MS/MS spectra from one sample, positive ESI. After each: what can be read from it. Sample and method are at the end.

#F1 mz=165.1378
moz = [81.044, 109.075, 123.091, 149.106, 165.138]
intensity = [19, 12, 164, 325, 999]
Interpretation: C10H17N2+; most likely C10H16N2 as [M+H]+. No structure assigned. Retention 1.3 min.
Candidates for C10H16N2 [M+H]+, with the chance of each: CC(C)c1cnc2n1CCCC2: 7%; 3-propan-2-yl-4,5,6,7-tetrahydro-1H-indazole, CC(C)c1n[nH]c2c1CCCC2: 5%; 2,5-Diisopropyl-pyrazine, CC(C)c1cnc(C(C)C)cn1: 3%; not listed: 85%
Peaks: 81.044 = C4H5N2+ (C6H12 lost); 123.091 = C7H11N2+ (C3H6 lost); 149.106 = C9H13N2+ (CH4 lost); 165.138 = precursor

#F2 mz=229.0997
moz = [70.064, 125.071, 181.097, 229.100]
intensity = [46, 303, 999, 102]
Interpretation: C10H17N2O2S+; most likely C10H16N2O2S as [M+H]+. No structure assigned. Retention 1.3 min.
Candidates for C10H16N2O2S [M+H]+, with the chance of each: cyclo(methionylpropyl), CSCCC1NC(=O)C2CCCN2C1=O: 42%; not listed: 58%
Peaks: 70.064 = C4H8N+; 125.071 = C6H9N2O+; 181.097 = C9H13N2O2+ (CH4S lost); 229.100 = precursor

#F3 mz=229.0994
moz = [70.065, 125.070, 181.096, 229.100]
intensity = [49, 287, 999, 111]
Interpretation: C10H17N2O2S+; most likely C10H16N2O2S as [M+H]+. No structure assigned. Retention 1.8 min.
Candidates for C10H16N2O2S [M+H]+, with the chance of each: cyclo(methionylpropyl), CSCCC1NC(=O)C2CCCN2C1=O: 42%; not listed: 58%
Peaks: 70.065 = C4H8N+; 125.070 = C6H9N2O+; 181.096 = C9H13N2O2+ (CH4S lost); 229.100 = precursor

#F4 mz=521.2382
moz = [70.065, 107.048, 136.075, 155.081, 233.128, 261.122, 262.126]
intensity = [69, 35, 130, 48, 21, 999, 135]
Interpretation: Ion formula C28H33N4O6+; adduct and structure open. Retention 1.9 min.
Peaks: 70.065 = C4H8N+; 136.075 = C8H10NO+; 155.081 = C7H11N2O2+; 261.122 = C14H17N2O3+

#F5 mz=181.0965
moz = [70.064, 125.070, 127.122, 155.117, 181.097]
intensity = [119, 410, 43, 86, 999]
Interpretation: Ion formula C9H13N2O2+; adduct and structure open. Retention 2.9 min.
Peaks: 70.064 = C4H8N+; 125.070 = C6H9N2O+ (C3H4O lost); 181.097 = precursor

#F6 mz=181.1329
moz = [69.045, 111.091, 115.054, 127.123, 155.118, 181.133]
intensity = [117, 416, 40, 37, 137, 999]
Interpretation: C10H17N2O+; most likely C10H16N2O as [M+H]+. No structure assigned. Retention 3.4 min.
Peaks: 69.045 = C3H5N2+; 111.091 = C6H11N2+ (C4H6O lost); 127.123 = C7H15N2+ (C3H2O lost); 155.118 = C8H15N2O+ (C2H2 lost); 181.133 = precursor

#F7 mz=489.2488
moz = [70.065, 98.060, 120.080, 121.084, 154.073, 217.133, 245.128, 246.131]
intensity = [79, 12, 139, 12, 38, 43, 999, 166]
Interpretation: Ion formula C28H33N4O4+; adduct and structure open. Retention 4.6 min.
Peaks: 70.065 = C4H8N+; 120.080 = C8H10N+; 217.133 = C13H17N2O+; 245.128 = C14H17N2O2+

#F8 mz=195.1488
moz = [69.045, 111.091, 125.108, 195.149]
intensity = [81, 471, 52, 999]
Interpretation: Ion formula C11H19N2O+; adduct and structure open. Retention 5.2 min.
Peaks: 69.045 = C3H5N2+; 111.091 = C6H11N2+ (C5H8O lost); 125.108 = C7H13N2+ (C4H6O lost); 195.149 = precursor

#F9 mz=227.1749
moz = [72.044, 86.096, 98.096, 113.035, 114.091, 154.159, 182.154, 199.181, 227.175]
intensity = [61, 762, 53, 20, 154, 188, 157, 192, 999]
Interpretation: Ion formula C12H23N2O2+; adduct and structure open. Retention 5.8 min.
Peaks: 72.044 = C3H6NO+; 86.096 = C5H12N+; 98.096 = C6H12N+; 114.091 = C6H12NO+; 154.159 = C10H20N+ (C2H3NO2 lost); 182.154 = C11H20NO+ (CH3NO lost); 199.181 = C11H23N2O+ (CO lost); 227.175 = precursor

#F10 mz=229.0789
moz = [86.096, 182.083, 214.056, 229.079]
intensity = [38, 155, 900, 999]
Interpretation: C13H13N2S+; most likely C13H12N2S as [M+H]+. No structure assigned. Retention 6.3 min.
Candidates for C13H12N2S [M+H]+, with the chance of each: 1-methyl-4-methylthio-beta-carboline, CSc1cnc(C)c2[nH]c3ccccc3c12: 12%; 10-methyl-3-phenothiazinamine, CN1c2ccccc2Sc2cc(N)ccc21: 7%; not listed: 81%

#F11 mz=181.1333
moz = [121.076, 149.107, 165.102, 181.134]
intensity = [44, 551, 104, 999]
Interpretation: C10H17N2O+; most likely C10H16N2O as [M+H]+. No structure assigned. Retention 6.3 min.
Peaks: 121.076 = C7H9N2+ (C3H8O lost); 149.107 = C9H13N2+ (CH4O lost); 165.102 = C9H13N2O+ (CH4 lost); 181.134 = precursor

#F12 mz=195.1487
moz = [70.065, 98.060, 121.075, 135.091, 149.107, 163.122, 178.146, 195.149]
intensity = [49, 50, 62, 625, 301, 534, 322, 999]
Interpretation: Ion formula C11H19N2O+; adduct and structure open. Retention 6.6 min.
Peaks: 70.065 = C4H8N+; 98.060 = C5H8NO+ (C6H11N lost); 121.075 = C7H9N2+ (C4H10O lost); 135.091 = C8H11N2+ (C3H8O lost); 149.107 = C9H13N2+ (C2H6O lost); 163.122 = C10H15N2+ (CH4O lost); 195.149 = precursor

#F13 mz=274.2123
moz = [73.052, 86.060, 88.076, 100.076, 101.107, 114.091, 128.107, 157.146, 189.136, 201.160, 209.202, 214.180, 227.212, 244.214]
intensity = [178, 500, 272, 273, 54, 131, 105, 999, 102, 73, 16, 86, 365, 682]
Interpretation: [M+H]+, C13H27N3O3, C(CC)CCCCC(=O)NCC(C(C)C)[N+]([O-])=NO, Fragin [level 2]. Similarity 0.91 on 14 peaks. Retention 9.2 min.
Peaks: 86.060 = C4H8NO+; 88.076 = C4H10NO+; 100.076 = C5H10NO+; 101.107 = C5H13N2+; 114.091 = C6H12NO+; 128.107 = C7H14NO+; 201.160 = C10H21N2O2+ (C3H7NO lost); 214.180 = C12H24NO2+ (CH4N2O lost)

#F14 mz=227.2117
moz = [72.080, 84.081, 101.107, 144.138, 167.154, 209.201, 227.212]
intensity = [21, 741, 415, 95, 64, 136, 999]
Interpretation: Ion formula C13H27N2O+; adduct and structure open. Retention 9.2 min.
Peaks: 84.081 = C5H10N+; 101.107 = C5H13N2+; 144.138 = C8H18NO+ (C5H9N lost); 167.154 = C10H19N2+ (C3H8O lost); 209.201 = C13H25N2+ (H2O lost); 227.212 = precursor

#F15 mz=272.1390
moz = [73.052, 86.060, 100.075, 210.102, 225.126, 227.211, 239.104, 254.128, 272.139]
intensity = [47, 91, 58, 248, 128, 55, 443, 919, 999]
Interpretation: C15H18N3O2+; most likely C15H17N3O2 as [M+H]+. No structure assigned. Retention 10.4 min.
Peaks: 86.060 = C4H8NO+; 100.075 = C5H10NO+; 210.102 = C13H12N3+ (C2H6O2 lost); 254.128 = C15H16N3O+ (H2O lost); 272.139 = precursor

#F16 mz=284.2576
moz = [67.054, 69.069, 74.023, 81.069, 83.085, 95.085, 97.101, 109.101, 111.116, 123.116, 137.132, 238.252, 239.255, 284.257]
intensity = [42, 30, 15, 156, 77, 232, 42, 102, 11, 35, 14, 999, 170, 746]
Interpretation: C17H34NO2+; most likely C17H33NO2 as [M+H]+. No structure assigned. Retention 10.6 min.
Candidates for C17H33NO2 [M+H]+, with the chance of each: CCCCCCCCCCCC1CCCC(C(=O)O)N1 (in silico): 9%; CCCCCCC=CCCCCCCCC(N)C(=O)O (in silico): 8%; 5-dodecylpyrrolidine-2-carboxylic acid, CCCCCCCCCCCCC1CCC(C(=O)O)N1: 8%; not listed: 75%
Peaks: 67.054 = C5H7+; 81.069 = C6H9+; 83.085 = C6H11+; 95.085 = C7H11+; 97.101 = C7H13+; 109.101 = C8H13+; 238.252 = C16H32N+ (CH2O2 lost); 284.257 = precursor

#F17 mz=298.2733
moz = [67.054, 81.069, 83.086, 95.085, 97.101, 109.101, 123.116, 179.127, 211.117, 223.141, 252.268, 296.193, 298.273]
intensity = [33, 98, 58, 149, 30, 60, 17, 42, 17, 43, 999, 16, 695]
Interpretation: C18H36NO2+; most likely C18H35NO2 as [M+H]+. No structure assigned. Retention 11.3 min.
Candidates for C18H35NO2 [M+H]+, with the chance of each: 2-aminooctadec-9-enoic acid, CCCCCCCCC=CCCCCCCC(N)C(=O)O: 41%; 6-dodecylpiperidine-2-carboxylic acid, CCCCCCCCCCCCC1CCCC(C(=O)O)N1: 6%; not listed: 53%
Peaks: 81.069 = C6H9+; 83.086 = C6H11+; 95.085 = C7H11+; 109.101 = C8H13+; 252.268 = C17H34N+ (CH2O2 lost); 298.273 = precursor

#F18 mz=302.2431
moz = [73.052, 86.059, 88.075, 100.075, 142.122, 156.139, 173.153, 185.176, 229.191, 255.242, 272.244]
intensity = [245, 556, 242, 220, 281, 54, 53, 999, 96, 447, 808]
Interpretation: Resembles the [M+H]+ spectrum of Fragin (CCCCCCCC(=O)NCC(C(C)C)[N+]([O-])=NO, m/z 274.2125); the precursor differs by +C2H4. 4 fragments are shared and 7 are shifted. Likely C15H31N3O3, observed as [M+H]+. Suggests C2H4 more (chain two carbons longer, or two methyls). The formula is firmer than the structure. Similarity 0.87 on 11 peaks. Retention 11.4 min.
Peaks: 86.059 = C4H8NO+; 88.075 = C4H10NO+; 100.075 = C5H10NO+; 142.122 = C8H16NO+; 156.139 = C9H18NO+; 173.153 = C10H21O2+; 229.191 = C12H25N2O2+ (C3H7NO lost)

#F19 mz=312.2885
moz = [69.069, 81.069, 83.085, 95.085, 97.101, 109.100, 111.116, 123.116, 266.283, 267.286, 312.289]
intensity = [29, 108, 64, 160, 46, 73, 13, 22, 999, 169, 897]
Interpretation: Ion formula C19H38NO2+; adduct and structure open. Retention 12.0 min.
Peaks: 81.069 = C6H9+; 83.085 = C6H11+; 95.085 = C7H11+; 97.101 = C7H13+; 109.100 = C8H13+; 266.283 = C18H36N+ (CH2O2 lost); 312.289 = precursor

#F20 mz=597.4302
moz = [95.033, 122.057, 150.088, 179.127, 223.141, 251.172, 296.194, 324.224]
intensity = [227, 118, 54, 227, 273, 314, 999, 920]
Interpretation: Unassigned. Retention 13.0 min.

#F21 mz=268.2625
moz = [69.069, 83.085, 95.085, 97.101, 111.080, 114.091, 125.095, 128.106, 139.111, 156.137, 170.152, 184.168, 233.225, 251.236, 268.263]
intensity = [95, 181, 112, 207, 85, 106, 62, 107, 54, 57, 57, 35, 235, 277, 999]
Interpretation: Best ion formula, uncertain: C17H34NO+. Retention 14.2 min.
Peaks: 69.069 = C5H9+; 83.085 = C6H11+; 95.085 = C7H11+; 97.101 = C7H13+; 111.080 = C7H11O+; 114.091 = C6H12NO+; 125.095 = C8H13O+; 128.106 = C7H14NO+; 139.111 = C9H15O+; 156.137 = C9H18NO+; 170.152 = C10H20NO+ (C7H14 lost); 184.168 = C11H22NO+ (C6H12 lost); 233.225 = C17H29+ (H2O + NH3 lost); 251.236 = C17H31O+ (NH3 lost); 268.263 = precursor

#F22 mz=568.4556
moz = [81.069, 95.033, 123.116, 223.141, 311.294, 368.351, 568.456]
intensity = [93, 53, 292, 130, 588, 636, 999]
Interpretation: C33H62NO6+; most likely C33H61NO6 as [M+H]+. No structure assigned. Likely class: Fatty Acyls. Retention 15.4 min.
Candidates for C33H61NO6 [M+H]+, with the chance of each: CCCCCCCCCCCCCCCCCC(=O)OCCN1C(C)(C)CC(OC(=O)CCC(=O)O)CC1(C)C (in silico): 22%; not listed: 78%
Peaks: 81.069 = C6H9+; 95.033 = C2H7O4+; 123.116 = C9H15+; 311.294 = C20H39O2+; 368.351 = C23H46NO2+; 568.456 = precursor

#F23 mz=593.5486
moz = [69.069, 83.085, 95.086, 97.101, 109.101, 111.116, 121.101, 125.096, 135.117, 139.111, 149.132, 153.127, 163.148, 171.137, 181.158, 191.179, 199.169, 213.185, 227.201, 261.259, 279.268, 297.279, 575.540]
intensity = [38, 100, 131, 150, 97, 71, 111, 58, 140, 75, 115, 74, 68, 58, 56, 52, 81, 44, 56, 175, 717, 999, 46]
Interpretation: Ion formula C38H73O4+; adduct and structure open. Retention 17.0 min.
Peaks: 83.085 = C6H11+; 95.086 = C7H11+; 97.101 = C7H13+; 109.101 = C8H13+; 111.116 = C8H15+; 121.101 = C9H13+; 125.096 = C8H13O+; 135.117 = C10H15+; 139.111 = C9H15O+; 149.132 = C11H17+; 153.127 = C10H17O+; 163.148 = C12H19+; 171.137 = C10H19O2+; 181.158 = C12H21O+; 191.179 = C14H23+; 199.169 = C12H23O2+; 213.185 = C13H25O2+; 227.201 = C14H27O2+; 261.259 = C19H33+; 279.268 = C19H35O+; 297.279 = C19H37O2+; 575.540 = C38H71O3+ (H2O lost)

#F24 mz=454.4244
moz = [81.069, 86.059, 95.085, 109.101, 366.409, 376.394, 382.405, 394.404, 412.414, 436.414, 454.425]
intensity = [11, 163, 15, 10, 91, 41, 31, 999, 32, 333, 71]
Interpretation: C28H56NO3+; most likely C28H55NO3 as [M+H]+. No structure assigned. Retention 19.7 min.
Candidates for C28H55NO3 [M+H]+, with the chance of each: CCCCCCCCCCCCCCCCCCCCCCCC(=O)C(CO)NC(C)=O (in silico): 12%; not listed: 88%
Peaks: 86.059 = C4H8NO+; 366.409 = C25H52N+ (C3H4O3 lost); 376.394 = C26H50N+ (C2H6O3 lost); 394.404 = C26H52NO+ (C2H4O2 lost); 436.414 = C28H54NO2+ (H2O lost); 454.425 = precursor

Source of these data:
Species: Burkholderia cenocepacia
Acquired on: impact II
Strain: K56-2
Medium: LB
Time: 48 h
Extract: ethyl acetate liquid-liquid
Dose: 30 uM
Dataset: Burkholderia trimethoprim SCFM2vsLB
